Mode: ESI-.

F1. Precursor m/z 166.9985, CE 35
strong (>30%): 61.9880 95.0135 [C5H3O2- loss of C2O3] 123.0084
medium (5-30%): 68.9979 [C3HO2- loss of C4H2O3] 69.9420 98.9557 118.8553 166.9989 [precursor]
The ion is C7H3O5-. Estimated probability 1.00. RT 213 s.

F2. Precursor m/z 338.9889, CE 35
strong (>30%): 78.9587 [O3P-] 96.9693 [H2O4P-]
medium (5-30%): 81.8755 107.0072 158.1666 182.0398 241.0113 [C6H10O8P- loss of H3PO4] 255.8664 258.0059
Ion C6H13O12P2-, likely [M-H]- of C6H14O12P2; structure open. Estimated probability 0.97. RT 214 s.
Ranked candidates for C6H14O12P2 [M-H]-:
  0.30 Fosfructose, O=P(O)(O)OCC1OC(O)(COP(=O)(O)O)C(O)C1O
  0.14 1,6-di-O-phosphono-fructose, O=C(COP(=O)(O)O)C(O)C(O)C(O)COP(=O)(O)O
  0.13 Fructose 2,6-bisphosphate, O=P(O)(O)OCC1OC(CO)(OP(=O)(O)O)C(O)C1O
  0.43 none of these

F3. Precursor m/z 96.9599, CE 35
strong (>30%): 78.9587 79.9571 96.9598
The ion is HO4S-. Possibly formed in the source. Estimated probability 0.95. RT 214 s.

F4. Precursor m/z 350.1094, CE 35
strong (>30%): 87.0085 [C3H3O3-]
medium (5-30%): 98.0609 [C5H8NO-] 170.0459 [C7H8NO4- loss of C6H12O6]
weak (<5%): 100.0402
Ion C13H20NO10-, likely [M-H]- of C13H21NO10; structure open. Estimated probability 0.95. RT 215 s.
Ranked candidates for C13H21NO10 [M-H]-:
  0.47 N-Acetyl-9-O-acetylneuraminic acid, CC(=O)NC1C(O)CC(O)(C(=O)O)OC1C(O)C(O)COC(C)=O
  0.10 7-O-Acetyl-N-acetylneuraminic acid, CC(=O)NC1C(O)CC(O)(C(=O)O)OC1C(OC(C)=O)C(O)CO
  0.05 CC(=O)NC(C(O)CC(=O)C(=O)O)C(O)C(O)C(O)COC(C)=O
  0.04 CC(=O)NC1C(O)CC(O)(C(=O)O)OC1C(O)C(CO)OC(C)=O
  0.03 CC(=O)NC1C(OC(C)=O)CC(O)(C(=O)O)OC1C(O)C(O)CO
  0.31 none of these

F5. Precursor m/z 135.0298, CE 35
strong (>30%): 89.0241 [C3H5O3- loss of CH2O2]
medium (5-30%): 75.0085 [C2H3O3- loss of C2H4O2] 92.0252
weak (<5%): 105.0969
The ion is C4H7O5-. Estimated probability 1.00. RT 217 s.

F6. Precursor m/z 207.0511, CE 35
strong (>30%): 73.0291 [C3H5O2- loss of C4H6O5] 73.9458 75.0084 [C2H3O3- loss of C5H8O4] 101.9407 135.0295 [C4H7O5- loss of C3H4O2]
medium (5-30%): 59.0136 [C2H3O2- loss of C5H8O5] 71.0136 [C3H3O2- loss of C4H8O5] 89.0241 [C3H5O3- loss of C4H6O4] 101.0242 [C4H5O3- loss of C3H6O4] 117.9356 118.9928 145.9305 161.0454 [C6H9O5- loss of CH2O2] 162.9827
The ion is C7H11O7-. Estimated probability 0.99. RT 217 s.

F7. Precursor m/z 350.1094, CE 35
strong (>30%): 87.0085 [C3H3O3-]
medium (5-30%): 98.0607 [C5H8NO-] 170.0455 [C7H8NO4- loss of C6H12O6]
weak (<5%): 100.0402
Ion C13H20NO10-, likely [M-H]- of C13H21NO10; structure open. Likely class: Organooxygen compounds. Estimated probability 0.96. RT 220 s.
Ranked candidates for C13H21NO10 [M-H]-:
  0.47 N-Acetyl-9-O-acetylneuraminic acid, CC(=O)NC1C(O)CC(O)(C(=O)O)OC1C(O)C(O)COC(C)=O
  0.10 7-O-Acetyl-N-acetylneuraminic acid, CC(=O)NC1C(O)CC(O)(C(=O)O)OC1C(OC(C)=O)C(O)CO
  0.05 CC(=O)NC(C(O)CC(=O)C(=O)O)C(O)C(O)C(O)COC(C)=O
  0.04 CC(=O)NC1C(O)CC(O)(C(=O)O)OC1C(O)C(CO)OC(C)=O
  0.03 CC(=O)NC1C(OC(C)=O)CC(O)(C(=O)O)OC1C(O)C(O)CO
  0.31 none of these

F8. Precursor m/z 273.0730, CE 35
strong (>30%): 184.0610 [C8H10NO4- loss of C2H3NO3] 227.0669 [C9H11N2O5- loss of CH2O2]
medium (5-30%): 226.9617 228.9455
The ion is C10H13N2O7-. Estimated probability 1.00. RT 220 s.

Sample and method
Organism: Homo sapiens
Instrument: Thermo Fusion Tribrid Orbitrap
Material: colon biopsy
Treatment: before FMT-AID
Clinical group: ulcerative colitis
Sample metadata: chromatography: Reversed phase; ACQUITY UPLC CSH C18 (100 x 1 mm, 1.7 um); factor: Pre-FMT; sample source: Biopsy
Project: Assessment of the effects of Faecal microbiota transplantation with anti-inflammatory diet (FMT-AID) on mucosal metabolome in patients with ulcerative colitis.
